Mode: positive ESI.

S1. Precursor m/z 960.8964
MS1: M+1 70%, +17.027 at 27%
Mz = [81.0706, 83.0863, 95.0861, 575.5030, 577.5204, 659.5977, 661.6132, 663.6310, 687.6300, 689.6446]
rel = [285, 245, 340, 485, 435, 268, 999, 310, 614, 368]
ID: [M+NH4]+ of TG 58:2, C61H114O6 (rule-based lipid annotation). Retention 17.4 min. Energy setting: 25.
Peaks:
  687.6300 C45H83O4+
  663.6310 C43H83O4+
  577.5204 C37H69O4+
  95.0861 C7H11+
  83.0863 C6H11+
  81.0706 C6H9+

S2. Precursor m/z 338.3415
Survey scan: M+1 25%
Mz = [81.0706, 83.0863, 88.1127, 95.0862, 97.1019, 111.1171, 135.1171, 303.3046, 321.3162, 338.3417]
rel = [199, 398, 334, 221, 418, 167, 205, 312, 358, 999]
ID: Composition C22H44NO+; not identified further. Class: Fatty Acyls. Possibly formed in the source. Retention 16.9 min. Energy setting: 25.
Peaks:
  338.3417 C22H44NO+ (precursor)
  321.3162 C22H41O+ loss of NH3
  135.1171 C10H15+
  111.1171 C8H15+
  97.1019 C7H13+
  95.0862 C7H11+
  88.1127 C5H14N+
  83.0863 C6H11+
  81.0706 C6H9+

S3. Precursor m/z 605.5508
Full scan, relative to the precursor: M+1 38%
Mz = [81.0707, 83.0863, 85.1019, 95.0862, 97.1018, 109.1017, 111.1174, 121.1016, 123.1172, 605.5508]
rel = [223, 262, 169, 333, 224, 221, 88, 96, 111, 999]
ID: Composition C39H73O4+; not identified further. Class: Glycerolipids. Retention 17.1 min. Energy setting: 25.
Peaks:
  605.5508 C39H73O4+ (precursor)
  123.1172 C9H15+
  121.1016 C9H13+
  111.1174 C8H15+
  109.1017 C8H13+
  97.1018 C7H13+
  95.0862 C7H11+
  85.1019 C6H13+
  83.0863 C6H11+
  81.0707 C6H9+

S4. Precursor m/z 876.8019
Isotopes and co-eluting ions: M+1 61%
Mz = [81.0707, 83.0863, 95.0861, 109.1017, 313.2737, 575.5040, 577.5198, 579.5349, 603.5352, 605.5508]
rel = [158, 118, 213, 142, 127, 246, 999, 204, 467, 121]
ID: Lipid: TG 52:2 (C55H102O6, [M+NH4]+). Only the total of carbons and double bonds is known. Retention 16.7 min. Energy setting: 25.
Peaks:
  109.1017 C8H13+
  95.0861 C7H11+
  83.0863 C6H11+
  81.0707 C6H9+

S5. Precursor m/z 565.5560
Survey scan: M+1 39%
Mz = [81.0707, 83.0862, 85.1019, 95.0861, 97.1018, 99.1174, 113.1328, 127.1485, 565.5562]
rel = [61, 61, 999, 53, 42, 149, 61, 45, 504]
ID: Formula only (level 4): ion C37H73O3+; adduct uncertain. Retention 17.4 min. Energy setting: 25.
Peaks:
  565.5562 C37H73O3+ (precursor)
  127.1485 C9H19+
  113.1328 C8H17+
  99.1174 C7H15+
  97.1018 C7H13+
  95.0861 C7H11+
  85.1019 C6H13+
  83.0862 C6H11+
  81.0707 C6H9+

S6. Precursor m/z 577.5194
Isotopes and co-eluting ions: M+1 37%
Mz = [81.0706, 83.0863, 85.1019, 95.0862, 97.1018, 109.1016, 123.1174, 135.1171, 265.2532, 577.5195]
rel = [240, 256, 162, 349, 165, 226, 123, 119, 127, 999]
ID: Composition C37H69O4+; not identified further. Class: Glycerolipids. Retention 16.7 min. Energy setting: 25.
Peaks:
  577.5195 C37H69O4+ (precursor)
  265.2532 C18H33O+
  135.1171 C10H15+
  123.1174 C9H15+
  109.1016 C8H13+
  97.1018 C7H13+
  95.0862 C7H11+
  85.1019 C6H13+
  83.0863 C6H11+
  81.0706 C6H9+

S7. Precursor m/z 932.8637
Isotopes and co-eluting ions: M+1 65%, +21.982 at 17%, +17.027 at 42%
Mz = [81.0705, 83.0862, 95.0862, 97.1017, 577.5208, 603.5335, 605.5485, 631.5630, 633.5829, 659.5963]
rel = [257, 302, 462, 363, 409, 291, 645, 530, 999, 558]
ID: Likely formula C59H110O6 ([M+NH4]+, ion C59H114NO6+). Class: Glycerolipids. Retention 17.2 min. Energy setting: 25.
Peaks:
  633.5829 C41H77O4+
  577.5208 C37H69O4+
  97.1017 C7H13+
  95.0862 C7H11+
  83.0862 C6H11+
  81.0705 C6H9+

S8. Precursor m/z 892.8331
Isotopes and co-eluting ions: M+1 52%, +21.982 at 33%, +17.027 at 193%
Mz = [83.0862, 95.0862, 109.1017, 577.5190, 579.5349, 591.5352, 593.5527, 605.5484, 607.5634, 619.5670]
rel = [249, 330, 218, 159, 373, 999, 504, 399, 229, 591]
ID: Level 3: TG 53:1 | C56H106O6 | [M+NH4]+. Only the total of carbons and double bonds is known. Retention 17.1 min. Energy setting: 25.
Peaks:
  593.5527 C38H73O4+
  109.1017 C8H13+
  95.0862 C7H11+
  83.0862 C6H11+

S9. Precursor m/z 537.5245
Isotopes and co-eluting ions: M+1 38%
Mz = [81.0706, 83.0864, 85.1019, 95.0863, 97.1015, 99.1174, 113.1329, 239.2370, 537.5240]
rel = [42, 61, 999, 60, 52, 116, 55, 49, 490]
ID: Level 4: C35H69O3+. Retention 17.2 min. Energy setting: 25.
Peaks:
  537.5240 C35H69O3+ (precursor)
  113.1329 C8H17+
  99.1174 C7H15+
  97.1015 C7H13+
  95.0863 C7H11+
  85.1019 C6H13+
  83.0864 C6H11+
  81.0706 C6H9+

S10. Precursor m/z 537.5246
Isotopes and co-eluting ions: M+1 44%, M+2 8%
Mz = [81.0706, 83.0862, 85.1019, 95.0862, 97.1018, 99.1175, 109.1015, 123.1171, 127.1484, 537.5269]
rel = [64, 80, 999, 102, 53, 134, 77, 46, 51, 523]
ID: Formula only (level 4): ion C35H69O3+; adduct uncertain. Retention 16.7 min. Energy setting: 25.
Peaks:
  537.5269 C35H69O3+ (precursor)
  127.1484 C9H19+
  123.1171 C9H15+
  109.1015 C8H13+
  99.1175 C7H15+
  97.1018 C7H13+
  95.0862 C7H11+
  85.1019 C6H13+
  83.0862 C6H11+
  81.0706 C6H9+

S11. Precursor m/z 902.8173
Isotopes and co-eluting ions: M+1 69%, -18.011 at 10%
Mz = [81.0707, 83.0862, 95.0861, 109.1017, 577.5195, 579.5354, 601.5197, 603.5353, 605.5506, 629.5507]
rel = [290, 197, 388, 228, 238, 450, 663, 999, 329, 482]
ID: Level 3: TG 54:3 | C57H104O6 | [M+NH4]+. Retention 16.7 min. Energy setting: 25.
Peaks:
  109.1017 C8H13+
  95.0861 C7H11+
  83.0862 C6H11+
  81.0707 C6H9+

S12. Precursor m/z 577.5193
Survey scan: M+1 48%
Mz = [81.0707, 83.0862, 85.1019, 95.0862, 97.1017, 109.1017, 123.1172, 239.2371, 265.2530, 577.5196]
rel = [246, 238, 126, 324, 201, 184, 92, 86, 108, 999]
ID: Composition C37H69O4+; not identified further. Class: Glycerolipids. Retention 17.2 min. Energy setting: 25.
Peaks:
  577.5196 C37H69O4+ (precursor)
  265.2530 C18H33O+
  123.1172 C9H15+
  109.1017 C8H13+
  97.1017 C7H13+
  95.0862 C7H11+
  85.1019 C6H13+
  83.0862 C6H11+
  81.0707 C6H9+

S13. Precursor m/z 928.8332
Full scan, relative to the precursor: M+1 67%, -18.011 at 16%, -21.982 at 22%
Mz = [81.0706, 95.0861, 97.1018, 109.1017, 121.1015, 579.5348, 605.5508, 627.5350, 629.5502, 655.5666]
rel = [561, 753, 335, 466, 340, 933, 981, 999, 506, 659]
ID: Level 3: TG 56:4 | C59H106O6 | [M+NH4]+. Retention 16.7 min. Energy setting: 25.
Peaks:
  121.1015 C9H13+
  109.1017 C8H13+
  97.1018 C7H13+
  95.0861 C7H11+
  81.0706 C6H9+

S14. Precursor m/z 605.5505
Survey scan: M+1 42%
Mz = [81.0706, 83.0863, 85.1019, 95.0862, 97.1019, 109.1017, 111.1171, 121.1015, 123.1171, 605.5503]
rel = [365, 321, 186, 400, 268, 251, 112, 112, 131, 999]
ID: Composition C39H73O4+; not identified further. Class: Glycerolipids. Retention 17.4 min. Energy setting: 25.
Peaks:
  605.5503 C39H73O4+ (precursor)
  123.1171 C9H15+
  121.1015 C9H13+
  111.1171 C8H15+
  109.1017 C8H13+
  97.1019 C7H13+
  95.0862 C7H11+
  85.1019 C6H13+
  83.0863 C6H11+
  81.0706 C6H9+

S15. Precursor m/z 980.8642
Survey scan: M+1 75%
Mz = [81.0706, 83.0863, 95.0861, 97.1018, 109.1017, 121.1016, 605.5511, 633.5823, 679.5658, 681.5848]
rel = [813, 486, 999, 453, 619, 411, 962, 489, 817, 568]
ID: [M+NH4]+ of TG 60:6, C63H110O6 (rule-based lipid annotation). Sum composition; the individual chains are not resolved. Retention 16.8 min. Energy setting: 25.
Peaks:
  681.5848 C45H77O4+
  121.1016 C9H13+
  109.1017 C8H13+
  97.1018 C7H13+
  95.0861 C7H11+
  83.0863 C6H11+
  81.0706 C6H9+

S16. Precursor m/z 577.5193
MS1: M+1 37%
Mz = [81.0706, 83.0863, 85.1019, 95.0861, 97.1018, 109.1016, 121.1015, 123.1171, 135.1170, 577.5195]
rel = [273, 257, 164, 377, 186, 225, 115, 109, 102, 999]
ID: Composition C37H69O4+; not identified further. Class: Glycerolipids. Retention 17.0 min. Energy setting: 25.
Peaks:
  577.5195 C37H69O4+ (precursor)
  135.1170 C10H15+
  123.1171 C9H15+
  121.1015 C9H13+
  109.1016 C8H13+
  97.1018 C7H13+
  95.0861 C7H11+
  85.1019 C6H13+
  83.0863 C6H11+
  81.0706 C6H9+

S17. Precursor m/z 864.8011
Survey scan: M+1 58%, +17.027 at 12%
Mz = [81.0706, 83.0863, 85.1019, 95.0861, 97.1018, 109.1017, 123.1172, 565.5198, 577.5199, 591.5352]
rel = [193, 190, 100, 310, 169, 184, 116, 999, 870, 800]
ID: Level 3: TG 51:1 | C54H102O6 | [M+NH4]+. Retention 16.6 min. Energy setting: 25.
Peaks:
  123.1172 C9H15+
  109.1017 C8H13+
  97.1018 C7H13+
  95.0861 C7H11+
  85.1019 C6H13+
  83.0863 C6H11+
  81.0706 C6H9+

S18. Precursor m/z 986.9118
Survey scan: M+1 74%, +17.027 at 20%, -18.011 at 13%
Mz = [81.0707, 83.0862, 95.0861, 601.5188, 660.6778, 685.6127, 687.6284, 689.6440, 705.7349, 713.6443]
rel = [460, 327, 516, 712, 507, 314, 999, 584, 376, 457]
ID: Level 3: TG 60:3 | C63H116O6 | [M+NH4]+. Retention 17.4 min. Energy setting: 25.
Peaks:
  95.0861 C7H11+
  83.0862 C6H11+
  81.0707 C6H9+

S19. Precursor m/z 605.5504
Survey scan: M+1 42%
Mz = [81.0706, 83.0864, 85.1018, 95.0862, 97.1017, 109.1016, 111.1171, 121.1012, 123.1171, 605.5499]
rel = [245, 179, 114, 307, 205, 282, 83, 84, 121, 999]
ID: Composition C39H73O4+; not identified further. Class: Glycerolipids. Retention 17.2 min. Energy setting: 25.
Peaks:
  605.5499 C39H73O4+ (precursor)
  123.1171 C9H15+
  121.1012 C9H13+
  111.1171 C8H15+
  109.1016 C8H13+
  97.1017 C7H13+
  95.0862 C7H11+
  85.1018 C6H13+
  83.0864 C6H11+
  81.0706 C6H9+

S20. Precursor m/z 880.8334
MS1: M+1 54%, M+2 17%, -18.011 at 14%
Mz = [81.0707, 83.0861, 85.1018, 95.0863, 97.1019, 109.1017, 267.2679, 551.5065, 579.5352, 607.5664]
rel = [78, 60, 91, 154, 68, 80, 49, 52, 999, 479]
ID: triacylglycerol; TG 52:0; C55H106O6; [M+NH4]+. Sum composition; the individual chains are not resolved. Retention 17.2 min. Energy setting: 25.
Peaks:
  551.5065 C35H67O4+
  109.1017 C8H13+
  97.1019 C7H13+
  95.0863 C7H11+
  85.1018 C6H13+
  83.0861 C6H11+
  81.0707 C6H9+

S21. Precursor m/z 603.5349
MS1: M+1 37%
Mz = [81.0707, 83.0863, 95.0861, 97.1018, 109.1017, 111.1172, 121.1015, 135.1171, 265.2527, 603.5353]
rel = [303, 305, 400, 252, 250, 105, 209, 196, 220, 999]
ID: Composition C39H71O4+; not identified further. Class: Glycerolipids. Retention 16.6 min. Energy setting: 25.
Peaks:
  603.5353 C39H71O4+ (precursor)
  135.1171 C10H15+
  121.1015 C9H13+
  111.1172 C8H15+
  109.1017 C8H13+
  97.1018 C7H13+
  95.0861 C7H11+
  83.0863 C6H11+
  81.0707 C6H9+

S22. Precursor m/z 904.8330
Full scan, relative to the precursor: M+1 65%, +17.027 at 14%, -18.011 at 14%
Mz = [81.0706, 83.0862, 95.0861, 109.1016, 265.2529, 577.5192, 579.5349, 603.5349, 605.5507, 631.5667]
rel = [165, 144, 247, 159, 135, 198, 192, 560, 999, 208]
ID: triacylglycerol; TG 54:2; C57H106O6; [M+NH4]+. Retention 17.0 min. Energy setting: 25.
Peaks:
  265.2529 C18H33O+
  109.1016 C8H13+
  95.0861 C7H11+
  83.0862 C6H11+
  81.0706 C6H9+

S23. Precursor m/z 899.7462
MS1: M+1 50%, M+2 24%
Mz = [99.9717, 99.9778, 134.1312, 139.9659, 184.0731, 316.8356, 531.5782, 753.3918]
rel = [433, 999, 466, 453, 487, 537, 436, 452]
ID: No annotation. Retention 16.9 min. Energy setting: 25.

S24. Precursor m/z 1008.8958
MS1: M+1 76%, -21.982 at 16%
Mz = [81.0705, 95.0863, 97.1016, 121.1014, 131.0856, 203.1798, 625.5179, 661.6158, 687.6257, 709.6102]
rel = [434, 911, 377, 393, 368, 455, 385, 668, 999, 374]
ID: [M+NH4]+ of TG 62:6, C65H114O6 (rule-based lipid annotation). Only the total of carbons and double bonds is known. Retention 17.0 min. Energy setting: 25.
Peaks:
  661.6158 C43H81O4+
  203.1798 C15H23+
  131.0856 C10H11+
  121.1014 C9H13+
  97.1016 C7H13+
  95.0863 C7H11+
  81.0705 C6H9+

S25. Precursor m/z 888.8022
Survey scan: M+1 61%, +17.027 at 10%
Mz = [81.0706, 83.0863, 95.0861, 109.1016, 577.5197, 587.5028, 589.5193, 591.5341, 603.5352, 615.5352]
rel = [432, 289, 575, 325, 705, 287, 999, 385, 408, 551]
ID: Lipid: TG 53:3 (C56H102O6, [M+NH4]+). Retention 16.5 min. Energy setting: 25.
Peaks:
  109.1016 C8H13+
  95.0861 C7H11+
  83.0863 C6H11+
  81.0706 C6H9+

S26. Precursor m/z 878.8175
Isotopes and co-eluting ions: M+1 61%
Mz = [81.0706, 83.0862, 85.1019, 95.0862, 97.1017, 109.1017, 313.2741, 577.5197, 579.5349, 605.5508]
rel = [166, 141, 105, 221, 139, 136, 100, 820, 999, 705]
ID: triacylglycerol; TG 52:1; C55H104O6; [M+NH4]+. Retention 17.0 min. Energy setting: 25.
Peaks:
  109.1017 C8H13+
  97.1017 C7H13+
  95.0862 C7H11+
  85.1019 C6H13+
  83.0862 C6H11+
  81.0706 C6H9+

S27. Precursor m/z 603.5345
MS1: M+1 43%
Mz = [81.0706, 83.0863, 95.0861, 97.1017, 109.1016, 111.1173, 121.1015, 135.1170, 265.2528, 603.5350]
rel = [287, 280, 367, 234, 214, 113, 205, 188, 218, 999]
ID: Composition C39H71O4+; not identified further. Class: Glycerolipids. Retention 16.9 min. Energy setting: 25.
Peaks:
  603.5350 C39H71O4+ (precursor)
  135.1170 C10H15+
  121.1015 C9H13+
  111.1173 C8H15+
  109.1016 C8H13+
  97.1017 C7H13+
  95.0861 C7H11+
  83.0863 C6H11+
  81.0706 C6H9+

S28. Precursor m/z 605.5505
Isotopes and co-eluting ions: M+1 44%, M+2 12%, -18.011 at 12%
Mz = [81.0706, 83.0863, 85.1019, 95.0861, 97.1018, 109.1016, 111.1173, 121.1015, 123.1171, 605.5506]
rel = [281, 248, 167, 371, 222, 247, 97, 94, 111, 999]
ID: Composition C39H73O4+; not identified further. Class: Glycerolipids. Retention 16.8 min. Energy setting: 25.
Peaks:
  605.5506 C39H73O4+ (precursor)
  123.1171 C9H15+
  121.1015 C9H13+
  111.1173 C8H15+
  109.1016 C8H13+
  97.1018 C7H13+
  95.0861 C7H11+
  85.1019 C6H13+
  83.0863 C6H11+
  81.0706 C6H9+

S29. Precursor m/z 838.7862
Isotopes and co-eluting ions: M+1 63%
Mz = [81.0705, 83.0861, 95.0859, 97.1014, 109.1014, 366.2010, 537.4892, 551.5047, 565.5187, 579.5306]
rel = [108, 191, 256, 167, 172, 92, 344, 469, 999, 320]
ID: Lipid: TG 49:0 (C52H100O6, [M+NH4]+). Retention 16.8 min. Energy setting: 25.
Peaks:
  551.5047 C35H67O4+
  537.4892 C34H65O4+
  109.1014 C8H13+
  97.1014 C7H13+
  95.0859 C7H11+
  83.0861 C6H11+
  81.0705 C6H9+

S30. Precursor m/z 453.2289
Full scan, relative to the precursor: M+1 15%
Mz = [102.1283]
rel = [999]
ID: No annotation. Retention 16.5 min. Energy setting: 25.

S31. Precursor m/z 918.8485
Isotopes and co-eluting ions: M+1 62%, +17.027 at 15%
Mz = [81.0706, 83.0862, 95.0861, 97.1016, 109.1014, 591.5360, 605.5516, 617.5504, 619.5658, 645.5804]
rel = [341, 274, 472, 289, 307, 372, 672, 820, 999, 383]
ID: Level 3: TG 55:2 | C58H108O6 | [M+NH4]+. Retention 17.0 min. Energy setting: 25.
Peaks:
  605.5516 C39H73O4+
  591.5360 C38H71O4+
  109.1014 C8H13+
  97.1016 C7H13+
  95.0861 C7H11+
  83.0862 C6H11+
  81.0706 C6H9+

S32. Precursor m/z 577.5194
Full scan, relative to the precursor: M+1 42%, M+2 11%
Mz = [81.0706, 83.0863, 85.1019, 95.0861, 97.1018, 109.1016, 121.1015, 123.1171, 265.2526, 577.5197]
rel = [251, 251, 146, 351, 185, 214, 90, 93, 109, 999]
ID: Composition C37H69O4+; not identified further. Class: Glycerolipids. Retention 16.6 min. Energy setting: 25.
Peaks:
  577.5197 C37H69O4+ (precursor)
  123.1171 C9H15+
  121.1015 C9H13+
  109.1016 C8H13+
  97.1018 C7H13+
  95.0861 C7H11+
  85.1019 C6H13+
  83.0863 C6H11+
  81.0706 C6H9+

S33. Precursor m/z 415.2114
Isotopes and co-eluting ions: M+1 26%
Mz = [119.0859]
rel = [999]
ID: Composition C24H31O6+; not identified further. Retention 17.5 min. Energy setting: 25.
Peaks:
  119.0859 C9H11+
Structure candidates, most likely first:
  0.27 Schizandrin, COc1cc2c(c(OC)c1OC)-c1c(cc(OC)c(OC)c1OC)CC(C)(O)C(C)C2 as [M+H-H2O]+
  0.03 CCc1ccc(C2OC3COC(c4ccc(CC)cc4)OC3C(C(O)CO)O2)cc1 as [M+H]+
  0.70 something else

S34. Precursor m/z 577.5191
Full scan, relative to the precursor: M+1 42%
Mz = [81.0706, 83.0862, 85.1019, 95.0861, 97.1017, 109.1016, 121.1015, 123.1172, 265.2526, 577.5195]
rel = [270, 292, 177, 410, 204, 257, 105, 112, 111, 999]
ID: Composition C37H69O4+; not identified further. Class: Glycerolipids. Retention 16.8 min. Energy setting: 25.
Peaks:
  577.5195 C37H69O4+ (precursor)
  123.1172 C9H15+
  121.1015 C9H13+
  109.1016 C8H13+
  97.1017 C7H13+
  95.0861 C7H11+
  85.1019 C6H13+
  83.0862 C6H11+
  81.0706 C6H9+

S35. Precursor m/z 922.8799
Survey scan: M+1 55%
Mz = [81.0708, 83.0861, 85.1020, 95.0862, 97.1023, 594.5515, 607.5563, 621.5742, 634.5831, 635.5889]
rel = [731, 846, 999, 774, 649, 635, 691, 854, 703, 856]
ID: Composition C58H116NO6+; not identified further. Class: Glycerolipids. Retention 17.1 min. Energy setting: 25.
Peaks:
  97.1023 C7H13+
  95.0862 C7H11+
  85.1020 C6H13+
  83.0861 C6H11+
  81.0708 C6H9+

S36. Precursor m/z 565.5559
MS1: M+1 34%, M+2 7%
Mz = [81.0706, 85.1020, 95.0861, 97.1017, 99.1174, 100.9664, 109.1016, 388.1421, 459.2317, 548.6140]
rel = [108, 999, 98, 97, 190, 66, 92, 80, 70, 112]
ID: Formula only (level 4): ion C37H73O3+; adduct uncertain. Retention 17.1 min. Energy setting: 25.
Peaks:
  109.1016 C8H13+
  99.1174 C7H15+
  97.1017 C7H13+
  95.0861 C7H11+
  85.1020 C6H13+
  81.0706 C6H9+

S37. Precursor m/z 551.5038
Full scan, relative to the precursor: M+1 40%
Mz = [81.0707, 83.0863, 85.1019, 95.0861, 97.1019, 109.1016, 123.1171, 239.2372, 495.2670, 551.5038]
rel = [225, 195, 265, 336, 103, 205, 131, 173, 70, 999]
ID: Composition C35H67O4+; not identified further. Class: Glycerolipids. Retention 17.2 min. Energy setting: 25.
Peaks:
  551.5038 C35H67O4+ (precursor)
  239.2372 C16H31O+
  123.1171 C9H15+
  109.1016 C8H13+
  97.1019 C7H13+
  95.0861 C7H11+
  85.1019 C6H13+
  83.0863 C6H11+
  81.0707 C6H9+

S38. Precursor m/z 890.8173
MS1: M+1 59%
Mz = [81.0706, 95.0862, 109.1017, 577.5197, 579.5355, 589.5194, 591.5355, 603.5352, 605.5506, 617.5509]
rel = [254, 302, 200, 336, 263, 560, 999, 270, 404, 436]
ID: Lipid: TG 53:2 (C56H104O6, [M+NH4]+). Retention 16.8 min. Energy setting: 25.
Peaks:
  109.1017 C8H13+
  95.0862 C7H11+
  81.0706 C6H9+

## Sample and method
Organism or sample type: Homo sapiens
Mass spectrometer: Thermo Q Exactive Orbitrap
Sample metadata: method: positive ion mode; genotype: STBD1 knockdown (shSTBD1); material: renal cancer cells; strain: RCC4; extract: methanol-chloroform lipid extraction; medium: DMEM with 10% fetal bovine serum
Title: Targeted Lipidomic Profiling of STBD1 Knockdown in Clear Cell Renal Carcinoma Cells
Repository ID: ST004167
